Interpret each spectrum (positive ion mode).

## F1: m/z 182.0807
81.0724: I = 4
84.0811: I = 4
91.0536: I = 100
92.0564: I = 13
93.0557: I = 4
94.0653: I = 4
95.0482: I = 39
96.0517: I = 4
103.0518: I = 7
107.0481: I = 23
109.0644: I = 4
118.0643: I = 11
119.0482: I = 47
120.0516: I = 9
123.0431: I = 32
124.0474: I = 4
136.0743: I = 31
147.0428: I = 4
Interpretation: C9H11NO3, [M+H]+: Tyrosine or an isomer (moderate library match). NC(Cc1ccc(O)cc1)C(=O)O. (Carboxylic acids and derivatives). Observed at 0.4 min.
Annotated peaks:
  91.0536 C7H7+
  94.0653 C6H8N+
  95.0482 C6H7O+
  107.0481 C7H7O+
  109.0644 C7H9O+
  119.0482 C8H7O+
  123.0431 C7H7O2+
  136.0743 C8H10NO+
  147.0428 C9H7O2+

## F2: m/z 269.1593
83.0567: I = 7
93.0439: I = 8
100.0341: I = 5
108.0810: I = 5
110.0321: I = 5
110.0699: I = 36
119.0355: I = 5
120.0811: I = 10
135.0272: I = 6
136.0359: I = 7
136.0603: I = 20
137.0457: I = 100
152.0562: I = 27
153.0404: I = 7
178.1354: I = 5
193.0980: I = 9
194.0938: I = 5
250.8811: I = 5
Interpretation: Unknown. Observed at 0.5 min.

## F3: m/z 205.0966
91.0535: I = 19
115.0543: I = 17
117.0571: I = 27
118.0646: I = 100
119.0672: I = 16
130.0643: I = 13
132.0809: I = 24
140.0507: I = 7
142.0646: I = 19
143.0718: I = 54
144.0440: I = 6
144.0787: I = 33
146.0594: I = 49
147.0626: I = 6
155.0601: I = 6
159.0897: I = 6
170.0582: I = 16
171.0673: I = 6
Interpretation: Tryptophan, C11H12N2O2, [M+H]+, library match (level 2). SMILES c12ccccc1c(CC(N)C(=O)O)c[nH]2. (Indoles and derivatives). Observed at 1.1 min.
Annotated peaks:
  91.0535 C7H7+
  115.0543 C9H7+
  117.0571 C8H7N+•
  118.0646 C8H8N+
  130.0643 C9H8N+ indolylmethyl (quinolinium)
  132.0809 C9H10N+
  142.0646 C10H8N+
  143.0718 C10H9N+•
  146.0594 C9H8NO+
  155.0601 C10H7N2+

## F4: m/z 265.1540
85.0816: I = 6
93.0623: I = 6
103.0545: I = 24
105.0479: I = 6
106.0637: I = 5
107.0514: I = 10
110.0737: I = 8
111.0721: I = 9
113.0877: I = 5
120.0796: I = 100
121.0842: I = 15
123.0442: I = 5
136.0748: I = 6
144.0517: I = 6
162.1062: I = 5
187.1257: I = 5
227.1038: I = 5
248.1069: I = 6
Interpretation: Ion C14H21N2O3+, likely [M+H]+ of C14H20N2O3; structure open. Class: Carboxylic acids and derivatives. Observed at 1.7 min.
Annotated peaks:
  103.0545 C8H7+
  106.0637 C7H8N+
  120.0796 C8H10N+
  123.0442 C7H7O2+
  136.0748 C8H10NO+

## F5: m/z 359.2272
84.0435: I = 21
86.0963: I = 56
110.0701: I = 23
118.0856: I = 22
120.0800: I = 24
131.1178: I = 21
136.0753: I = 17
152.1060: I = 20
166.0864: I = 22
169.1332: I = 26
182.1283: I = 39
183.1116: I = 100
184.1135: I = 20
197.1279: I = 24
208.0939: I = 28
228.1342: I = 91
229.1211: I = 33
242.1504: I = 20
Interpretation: Ion C16H31N4O5+, likely [M+H]+ of C16H30N4O5; structure open. Class: Carboxylic acids and derivatives. Observed at 1.8 min.
Annotated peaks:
  84.0435 C4H6NO+
  86.0963 C5H12N+
  110.0701 C5H8N3+
  118.0856 C5H12NO2+
  120.0800 C8H10N+
  131.1178 C6H15N2O+
  136.0753 C8H10NO+
  152.1060 C9H14NO+
  166.0864 C9H12NO2+
  169.1332 C9H17N2O+
  182.1283 C9H16N3O+
  183.1116 C9H15N2O2+
  197.1279 C10H17N2O2+
  228.1342 C10H18N3O3+
Possible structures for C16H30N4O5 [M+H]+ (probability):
  Ile-Gln-Val, CCC(C)C(N)C(=O)NC(CCC(N)=O)C(=O)NC(C(=O)O)C(C)C 0.18
  Leu-Gln-Val, CC(C)CC(N)C(=O)NC(CCC(N)=O)C(=O)NC(C(=O)O)C(C)C 0.09
  none of these 0.73

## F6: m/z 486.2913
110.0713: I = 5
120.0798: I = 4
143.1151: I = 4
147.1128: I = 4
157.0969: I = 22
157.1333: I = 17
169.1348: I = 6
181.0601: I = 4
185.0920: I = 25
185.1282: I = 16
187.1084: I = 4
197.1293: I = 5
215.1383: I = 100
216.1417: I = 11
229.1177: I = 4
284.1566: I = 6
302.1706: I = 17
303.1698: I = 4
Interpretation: Ion C22H40N5O7+, likely [M+H]+ of C22H39N5O7; structure open. Class: Polypeptides. Observed at 1.8 min.
Annotated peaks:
  110.0713 C5H8N3+
  120.0798 C8H10N+
  157.0969 C7H13N2O2+
  157.1333 C8H17N2O+
  181.0601 C8H9N2O3+
  185.0920 C8H13N2O3+
  185.1282 C9H17N2O2+
  215.1383 C10H19N2O3+
  229.1177 C10H17N2O4+
  302.1706 C13H24N3O5+
Possible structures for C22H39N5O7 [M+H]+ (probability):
  CC(C)CC(N)C(=O)NC(C)C(=O)NC(CO)C(=O)N1CCCC1C(=O)NC(C(=O)O)C(C)C (in silico) 0.09
  CC(C)CC(NC(=O)C(C)N)C(=O)NC(CO)C(=O)N1CCCC1C(=O)NC(C(=O)O)C(C)C (in silico) 0.03
  none of these 0.88

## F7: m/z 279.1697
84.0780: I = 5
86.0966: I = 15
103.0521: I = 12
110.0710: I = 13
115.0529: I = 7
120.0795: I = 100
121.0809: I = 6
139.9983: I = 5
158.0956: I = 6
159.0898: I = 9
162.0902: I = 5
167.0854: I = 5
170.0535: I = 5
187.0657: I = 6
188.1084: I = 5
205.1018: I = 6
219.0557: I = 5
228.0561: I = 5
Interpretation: Ion C15H23N2O3+, likely [M+H]+ of C15H22N2O3; structure open. Class: Carboxylic acids and derivatives. Observed at 1.9 min.
Annotated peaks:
  86.0966 C5H12N+
  115.0529 C9H7+
  120.0795 C8H10N+
  158.0956 C11H12N+
  162.0902 C10H12NO+
  167.0854 C13H11+

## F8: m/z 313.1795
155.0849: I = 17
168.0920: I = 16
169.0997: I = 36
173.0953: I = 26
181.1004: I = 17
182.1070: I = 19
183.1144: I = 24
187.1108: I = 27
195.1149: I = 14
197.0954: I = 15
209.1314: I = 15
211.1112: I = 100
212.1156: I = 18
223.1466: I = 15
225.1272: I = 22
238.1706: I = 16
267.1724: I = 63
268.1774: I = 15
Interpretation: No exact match. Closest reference: 9-hydroxy-1,4a-dimethyl-7-propan-2-yl-2,3,4,9,10,10a-hexahydrophenanthrene-1-carboxylic acid, CC(C)c1ccc2c(c1)C(O)CC1C(C)(C(=O)O)CCCC21C ([M+H-H2O]+ 299.2006), shifted by +13.9793 (+O -H2). 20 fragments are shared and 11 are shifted. Ion formula C20H25O3+. The link is tentative. Observed at 2.3 min.
Annotated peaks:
  155.0849 C12H11+
  168.0920 C13H12+•
  169.0997 C13H13+
  173.0953 C12H13O+
  181.1004 C14H13+
  187.1108 C13H15O+
  197.0954 C14H13O+
  209.1314 C16H17+
  211.1112 C15H15O+
  223.1466 C17H19+
  225.1272 C16H17O+
  267.1724 C19H23O+

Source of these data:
Sample origin: Mus musculus
Mass spectrometer: impact
Sample: genotype: ApoE knockout; material: feces
Dataset: ApoE-Knockout Mice Hypoxia Antibiotics
MassIVE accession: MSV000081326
